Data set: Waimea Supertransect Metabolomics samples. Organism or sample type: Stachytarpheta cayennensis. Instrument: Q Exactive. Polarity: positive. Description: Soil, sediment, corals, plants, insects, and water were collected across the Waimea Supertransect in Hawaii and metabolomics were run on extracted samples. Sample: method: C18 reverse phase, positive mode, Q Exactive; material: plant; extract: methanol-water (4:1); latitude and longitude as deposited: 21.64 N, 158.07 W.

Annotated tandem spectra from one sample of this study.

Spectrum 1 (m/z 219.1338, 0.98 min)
82.9455	74
86.0969	802	C5H12N+ (C4H7NO4 lost)
87.0557	108	C3H7N2O+ (C6H12O3 lost)
128.1072	61
132.1019	999	C6H14NO2+ (C3H5NO2 lost)
173.1283	665	C8H17N2O2+ (CH2O2 lost)
201.1230	102	C9H17N2O3+ (H2O lost)
219.1344	179	C9H19N2O4+ precursor
Formula C9H18N2O4, ion [M+H]+. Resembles Serylleucine (NC(CO)C(=O)NC(CC(C)C)C(=O)O) but not peak for peak; possibly an isomer.

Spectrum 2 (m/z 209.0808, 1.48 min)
84.9602	183
91.0546	67	C7H7+ (C4H6O4 lost)
93.0703	183	C7H9+ (C4H4O4 lost)
105.0702	42	C8H9+ (C3H4O4 lost)
107.0495	62	C7H7O+ (C4H6O3 lost)
121.0649	297	C8H9O+ (C3H4O3 lost)
125.9863	49
131.0491	163	C9H7O+ (C2H6O3 lost)
135.0440	107	C8H7O2+ (C3H6O2 lost)
149.0596	999	C9H9O2+ (C2H4O2 lost)
159.0439	123	C10H7O2+ (CH6O2 lost)
177.0545	822	C10H9O3+ (CH4O lost)
191.0704	152	C11H11O3+ (H2O lost)
195.0649	281	C10H11O4+ (CH2 lost)
209.0809	162	C11H13O4+ precursor
Ion formula C11H13O4+; adduct and structure open.

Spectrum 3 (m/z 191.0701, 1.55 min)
103.0545	54	C8H7+ (C3H4O3 lost)
119.0856	68	C9H11+ (C2O3 lost)
131.0491	226	C9H7O+ (C2H4O2 lost)
159.0438	999	C10H7O2+ (CH4O lost)
191.0700	663	C11H11O3+ precursor
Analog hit: Sinapyl alcohol | COc1cc(C=CCO)cc(OC)c1O | [M+H-H2O]+ | delta -2.0157 | -H2. Ion formula C11H11O3+. Treat the relationship as a lead only.

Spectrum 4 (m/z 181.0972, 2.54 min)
91.0547	50	C7H7+ (C2H6N2O2 lost)
93.0703	162	C7H9+ (C2H4N2O2 lost)
111.9685	130
121.0649	328	C8H9O+ (CH4N2O lost)
133.0757	51	C8H9N2+ (CH4O2 lost)
135.0915	59	C8H11N2+ (CH2O2 lost)
149.0596	163
165.0657	132	C8H9N2O2+ (CH4 lost)
166.0736	999	C8H10N2O2+•
181.0972	377	C9H13N2O2+ precursor
Ion formula C9H13N2O2+; adduct and structure open.

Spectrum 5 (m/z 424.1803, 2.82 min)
149.0596	85	C9H9O2+
177.0544	275	C10H9O3+
195.0650	197	C10H11O4+
209.0806	999	C11H13O4+
C17H30NO11+; most likely C17H26O11 as [M+NH4]+. No structure assigned.
Structure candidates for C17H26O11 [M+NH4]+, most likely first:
  Ipolamiide, COC(=O)C1=COC(OC2OC(CO)C(O)C(O)C2O)C2C(C)(O)CCC12O 29%
  5,9-epi-penstemoside, COC(=O)C1=COC(OC2OC(CO)C(O)C(O)C2O)C2C(C)CC(O)C12O 6%
  Shanzhiside methyl ester, COC(=O)C1=COC(OC2OC(CO)C(O)C(O)C2O)C2C1C(O)CC2(C)O 6%
  not listed 59%

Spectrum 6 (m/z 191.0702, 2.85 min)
87.0445	59	C4H7O2+ (C7H4O lost)
103.0545	55	C8H7+ (C3H4O3 lost)
119.0856	69	C9H11+ (C2O3 lost)
131.0491	219	C9H7O+ (C2H4O2 lost)
159.0438	999	C10H7O2+ (CH4O lost)
191.0700	679	C11H11O3+ precursor
Ion formula C11H11O3+; adduct and structure open.

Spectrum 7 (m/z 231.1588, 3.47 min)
81.0702	52	C6H9+ (C6H14O4 lost)
93.0703	121	C7H9+ (C5H14O4 lost)
95.0859	652	C7H11+ (C5H12O4 lost)
97.0652	100	C6H9O+ (C6H14O3 lost)
123.0805	196	C8H11O+ (C4H12O3 lost)
141.0909	999	C8H13O2+ (C4H10O2 lost)
C12H23O4+; most likely C12H22O4 as [M+H]+. No structure assigned.

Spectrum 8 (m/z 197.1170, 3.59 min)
91.0546	64	C7H7+ (C4H10O3 lost)
93.0702	142	C7H9+ (C4H8O3 lost)
105.0701	101	C8H9+ (C3H8O3 lost)
107.0858	447	C8H11+ (C3H6O3 lost)
109.1014	43	C8H13+ (C3H4O3 lost)
119.0856	55	C9H11+ (C2H6O3 lost)
121.0648	54	C8H9O+ (C3H8O2 lost)
133.1011	414	C10H13+ (CH2O2 + H2O lost)
135.1167	574	C10H15+ (CH2O3 lost)
137.0959	45	C9H13O+ (C2H4O2 lost)
151.1114	50	C10H15O+ (CH2O2 lost)
153.1382	43
161.0958	332	C11H13O+ (2 H2O lost)
179.1064	999	C11H15O2+ (H2O lost)
197.1169	790	C11H17O3+ precursor
Putatively Loliolide (C11H16O3, [M+H]+): CC1(C)CC(O)CC2(C)OC(=O)C=C12

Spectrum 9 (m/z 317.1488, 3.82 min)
84.9604	52
86.0969	64	C5H12N+
106.0500	89	C3H8NO3+
106.0654	71	C7H8N+
132.0815	58	C9H10N+ (C8H11NO4 lost)
134.0596	59	C8H8NO+ (C9H13NO3 lost)
136.0756	317	C8H10NO+ (C9H11NO3 lost)
148.0755	909	C9H10NO+ (C8H11NO3 lost)
166.0860	947	C9H12NO2+ (C8H9NO2 lost)
174.0912	135	C11H12NO+ (C6H9NO3 lost)
176.0708	72	C10H10NO2+ (C7H11NO2 lost)
194.0808	999	C10H12NO3+ (C7H9NO lost)
203.0688	41
229.1338	91	C14H17N2O+ (C3H4O3 lost)
252.8962	48
257.1273	64
271.1436	226	C16H19N2O2+ (CH2O2 lost)
299.1394	116	C17H19N2O3+ (H2O lost)
C17H21N2O4+; most likely C17H20N2O4 as [M+H]+. No structure assigned.
Structure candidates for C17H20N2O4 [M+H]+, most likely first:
  Cc1c(C=O)[nH]c(Cc2[nH]c(C=O)c(C)c2CCC(=O)O)c1C (in silico) 13%
  Cc1c(C=O)[nH]c(Cc2[nH]c(C=O)c(CCC(=O)O)c2C)c1C (in silico) 3%
  not listed 84%

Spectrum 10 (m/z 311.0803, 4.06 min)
92.0499	231	C6H6N+
108.0446	368	C6H6NO+
127.0501	31	C5H7N2O2+ (C7H8N2O2S lost)
154.0609	39	C6H8N3O2+ (C6H7NO2S lost)
155.0687	40
156.0112	549	C6H6NO2S+ (C6H9N3O2 lost)
156.0766	727	C6H10N3O2+ (C6H5NO2S lost)
173.0582	47
218.0226	133	C6H8N3O4S+ (C6H7N lost)
230.0793	50
245.1028	242	C12H13N4O2+ (H2O2S lost)
311.0802	999	C12H15N4O4S+ precursor
[M+H]+ of Sulfadimethoxine (C12H14N4O4S); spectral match. COc1cc(NS(=O)(=O)c2ccc(N)cc2)nc(OC)n1 Could also be Sulfadoxine (COc1ncnc(NS(=O)(=O)c2ccc(N)cc2)c1OC).

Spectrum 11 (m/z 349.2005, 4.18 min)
79.0547	148	C6H7+
81.0704	107	C6H9+
91.0545	161	C7H7+
93.0702	221	C7H9+
95.0493	80	C6H7O+
105.0701	161	C8H9+
107.0494	199	C7H7O+
107.0858	100	C8H11+
117.0699	92	C9H9+
119.0855	114	C9H11+
121.0648	999	C8H9O+
121.1011	72	C9H13+
129.0698	67	C10H9+
131.0854	147	C10H11+
143.0854	85	C11H11+
145.1011	118	C11H13+
147.0804	67	C10H11O+
149.0595	302	C9H9O2+
149.0960	148	C10H13O+
163.0751	263	C10H11O2+ (C10H18O3 lost)
163.1109	94	C11H15O+ (C9H14O4 lost)
169.1010	89	C13H13+ (C7H16O5 lost)
173.0954	91	C12H13O+ (C8H16O4 lost)
187.1115	96	C13H15O+ (C7H14O4 lost)
191.1063	102	C12H15O2+ (C8H14O3 lost)
229.1215	88
313.1789	79
331.1898	69	C20H27O4+ (H2O lost)
Ion formula C20H29O5+; adduct and structure open.

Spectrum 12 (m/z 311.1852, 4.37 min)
81.0706	138	C6H9+
93.0703	81	C7H9+
95.0860	47	C7H11+
107.0857	41	C8H11+
119.0865	44	C9H11+ (C8H16O5 lost)
123.1170	48	C9H15+ (C8H12O5 lost)
137.0597	345	C8H9O2+ (C9H18O3 lost)
145.1010	75	C11H13+ (C6H14O5 lost)
147.0809	44	C10H11O+ (C7H16O4 lost)
187.2244	42
254.0159	44
265.1794	999	C16H25O3+ (CH2O2 lost)
Tentative composition C17H27O5+.

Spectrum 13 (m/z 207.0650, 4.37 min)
91.0546	143	C7H7+ (C4H4O4 lost)
115.9643	102
119.0493	153	C8H7O+ (C3H4O3 lost)
147.0439	999	C9H7O2+ (C2H4O2 lost)
165.0544	280	C9H9O3+ (C2H2O lost)
175.0388	717	C10H7O3+ (CH4O lost)
193.0494	628	C10H9O4+ (CH2 lost)
207.0651	459	C11H11O4+ precursor
Ion formula C11H11O4+; adduct and structure open.

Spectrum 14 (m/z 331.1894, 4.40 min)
79.0549	117	C6H7+
81.0705	235	C6H9+
91.0548	148	C7H7+
93.0703	229	C7H9+
95.0494	72	C6H7O+
95.0860	75	C7H11+
97.0650	63	C6H9O+
103.0546	80	C8H7+
105.0703	113	C8H9+
107.0496	217	C7H7O+
109.0646	101	C7H9O+
117.0700	109	C9H9+
119.0856	84	C9H11+
121.0649	999	C8H9O+
129.0699	117	C10H9+
131.0856	110	C10H11+
133.0651	98	C9H9O+ (C11H18O3 lost)
135.0807	87	C9H11O+ (C11H16O3 lost)
143.0858	76	C11H11+ (C9H16O4 lost)
145.0648	75	C10H9O+ (C10H18O3 lost)
145.1013	135	C11H13+ (C9H14O4 lost)
149.0595	334	C9H9O2+ (C11H18O2 lost)
149.0964	155	C10H13O+ (C10H14O3 lost)
159.0806	100	C11H11O+ (C9H16O3 lost)
173.0960	84	C12H13O+ (C8H14O3 lost)
219.1009	98	C13H15O3+ (C7H12O lost)
313.1807	62	C20H25O3+ (H2O lost)
331.1890	140	C20H27O4+ precursor
Ion formula C20H27O4+; adduct and structure open.

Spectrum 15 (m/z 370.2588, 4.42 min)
79.0547	329	C6H7+
81.0705	396	C6H9+
91.0547	684	C7H7+
93.0702	466	C7H9+
95.0860	352	C7H11+
105.0701	557	C8H9+
117.0700	811	C9H9+
119.0857	486	C9H11+
121.1015	252	C9H13+
129.0700	512	C10H9+
131.0855	999	C10H11+
133.1011	619	C10H13+
135.0804	270	C9H11O+
141.0698	520	C11H9+
143.0853	643	C11H11+
145.1011	585	C11H13+
155.0852	462	C12H11+
157.1008	680	C12H13+
159.1169	268	C12H15+
161.0958	453	C11H13O+
169.1008	532	C13H13+
171.1167	331	C13H15+ (C7H21NO5 lost)
173.1321	372	C13H17+ (C7H19NO5 lost)
183.1167	717	C14H15+ (C6H21NO5 lost)
187.1118	239	C13H15O+ (C7H21NO4 lost)
197.1324	287	C15H17+ (C5H19NO5 lost)
201.1271	601	C14H17O+ (C6H19NO4 lost)
299.2001	258	C20H27O2+ (H9NO3 lost)
Ion formula C20H36NO5+; adduct and structure open.

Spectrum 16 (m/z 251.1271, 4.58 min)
79.0548	192	C6H7+ (C8H12O4 lost)
81.0704	102	C6H9+ (C8H10O4 lost)
83.0497	246	C5H7O+ (C9H12O3 lost)
91.0549	277	C7H7+ (C7H12O4 lost)
93.0704	250	C7H9+ (C7H10O4 lost)
105.0702	163	C8H9+ (C6H10O4 lost)
107.0497	214	C7H7O+ (C7H12O3 lost)
111.0443	100	C6H7O2+ (C8H12O2 lost)
117.0698	196	C9H9+ (C5H10O4 lost)
121.0649	999	C8H9O+ (C6H10O3 lost)
131.0493	99	C9H7O+ (C5H12O3 lost)
131.0858	143	C10H11+ (C4H8O4 lost)
133.0652	87	C9H9O+ (C5H10O3 lost)
135.0443	92	C8H7O2+ (C6H12O2 lost)
141.0702	182	C11H9+ (C3H10O4 lost)
143.0855	130	C11H11+ (C3H8O4 lost)
145.1009	263	C11H13+ (C3H6O4 lost)
149.0598	242	C9H9O2+ (C5H10O2 lost)
155.0854	148	C12H11+ (C2H8O4 lost)
159.1166	115	C12H15+ (C2H4O4 lost)
161.0962	98	C11H13O+ (C3H6O3 lost)
163.0749	303	C10H11O2+ (C4H8O2 lost)
169.1010	271	C13H13+ (CH6O4 lost)
187.1114	221	C13H15O+ (CH2O2 + H2O lost)
189.0914	226	C12H13O2+ (C2H6O2 lost)
205.1213	87
215.1060	172	C14H15O2+ (2 H2O lost)
251.1260	268	C14H19O4+ precursor
Ion formula C14H19O4+; adduct and structure open.

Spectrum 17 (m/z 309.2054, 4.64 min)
79.0548	349	C6H7+
81.0703	290	C6H9+
87.0446	120	C4H7O2+
91.0545	202	C7H7+
93.0703	164	C7H9+
95.0495	110	C6H7O+
95.0860	202	C7H11+
99.0807	468	C6H11O+
105.0701	310	C8H9+
107.0857	305	C8H11+
113.0601	117	C6H9O2+ (C12H20O2 lost)
119.0857	214	C9H11+ (C9H18O4 lost)
121.1012	153	C9H13+ (C9H16O4 lost)
125.0962	154	C8H13O+ (C10H16O3 lost)
131.0856	528	C10H11+ (C8H18O4 lost)
133.1012	162	C10H13+ (C8H16O4 lost)
141.0543	227	C7H9O3+ (C11H20O lost)
147.1166	422	C11H15+ (C7H14O4 lost)
149.0959	192	C10H13O+ (C8H16O3 lost)
151.1113	126	C10H15O+ (C8H14O3 lost)
165.1269	122	C11H17O+ (C7H12O3 lost)
195.1013	999	C11H15O3+ (C7H14O lost)
201.1629	157
227.1786	174
245.1897	191	C17H25O+ (CH2O2 + H2O lost)
263.2011	106	C17H27O2+ (CH2O2 lost)
291.1950	214	C18H27O3+ (H2O lost)
309.2054	217	C18H29O4+ precursor
Ion formula C18H29O4+; adduct and structure open.

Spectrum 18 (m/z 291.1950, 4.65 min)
93.0703	80	C7H9+ (C11H18O3 lost)
95.0863	137	C7H11+ (C11H16O3 lost)
105.0704	91	C8H9+ (C10H18O3 lost)
107.0859	105	C8H11+ (C10H16O3 lost)
109.1019	97	C8H13+ (C10H14O3 lost)
111.0806	202	C7H11O+ (C11H16O2 lost)
119.0860	110	C9H11+ (C9H16O3 lost)
121.1015	82	C9H13+ (C9H14O3 lost)
123.0807	240	C8H11O+ (C10H16O2 lost)
131.0861	120	C10H11+ (C8H16O3 lost)
133.1015	124	C10H13+ (C8H14O3 lost)
145.1009	233	C11H13+ (C7H14O3 lost)
147.1168	81	C11H15+ (C7H12O3 lost)
151.0752	999	C9H11O2+ (C9H16O lost)
157.1017	125	C12H13+ (C6H14O3 lost)
161.0966	114	C11H13O+ (C7H14O2 lost)
171.1176	132	C13H15+ (C5H12O3 lost)
173.1327	93	C13H17+ (C5H10O3 lost)
179.1071	77	C11H15O2+ (C7H12O lost)
189.1269	360	C13H17O+ (C5H10O2 lost)
191.1436	114	C13H19O+ (C5H8O2 lost)
197.1168	179	C11H17O3+ (C7H10 lost)
207.1377	855	C13H19O2+ (C5H8O lost)
215.1434	121	C15H19O+ (C3H8O2 lost)
233.1533	301	C15H21O2+ (C3H6O lost)
250.1776	298
273.1855	119	C18H25O2+ (H2O lost)
291.1962	439	C18H27O3+ precursor
Ion formula C18H27O3+; adduct and structure open.

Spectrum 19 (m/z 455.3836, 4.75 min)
81.0704	23	C6H9+
88.0761	39	C4H10NO+
95.0859	28	C7H11+
112.0759	46	C6H10NO+
116.0707	403	C5H10NO2+
158.0810	165	C7H12NO3+
378.2998	73	C23H40NO3+ (C3H11NO lost)
396.3104	207	C23H42NO4+ (C3H9N lost)
455.3836	999	C26H51N2O4+ precursor
Ion formula C26H51N2O4+; adduct and structure open.

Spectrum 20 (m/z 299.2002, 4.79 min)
79.0547	278	C6H7+
81.0704	285	C6H9+
91.0546	401	C7H7+
93.0703	424	C7H9+
95.0860	770	C7H11+
105.0702	290	C8H9+ (C12H18O2 lost)
107.0858	161	C8H11+ (C12H16O2 lost)
117.0700	442	C9H9+ (C11H18O2 lost)
119.0855	300	C9H11+ (C11H16O2 lost)
129.0699	708	C10H9+ (C10H18O2 lost)
131.0855	399	C10H11+ (C10H16O2 lost)
133.1010	243	C10H13+ (C10H14O2 lost)
141.0695	158	C11H9+ (C9H18O2 lost)
143.0854	624	C11H11+ (C9H16O2 lost)
145.1010	260	C11H13+ (C9H14O2 lost)
155.0853	216	C12H11+ (C8H16O2 lost)
157.1009	373	C12H13+ (C8H14O2 lost)
159.1168	208	C12H15+ (C8H12O2 lost)
169.1012	331	C13H13+ (C7H14O2 lost)
171.1169	379	C13H15+ (C7H12O2 lost)
183.1166	239	C14H15+ (C6H12O2 lost)
185.1322	244	C14H17+ (C6H10O2 lost)
197.1324	223	C15H17+ (C5H10O2 lost)
221.1322	187	C17H17+ (C3H10O2 lost)
239.1792	209	C18H23+ (C2H4O2 lost)
263.1786	200
281.1901	260	C20H25O+ (H2O lost)
299.2001	999	C20H27O2+ precursor
Ion formula C20H27O2+; adduct and structure open.
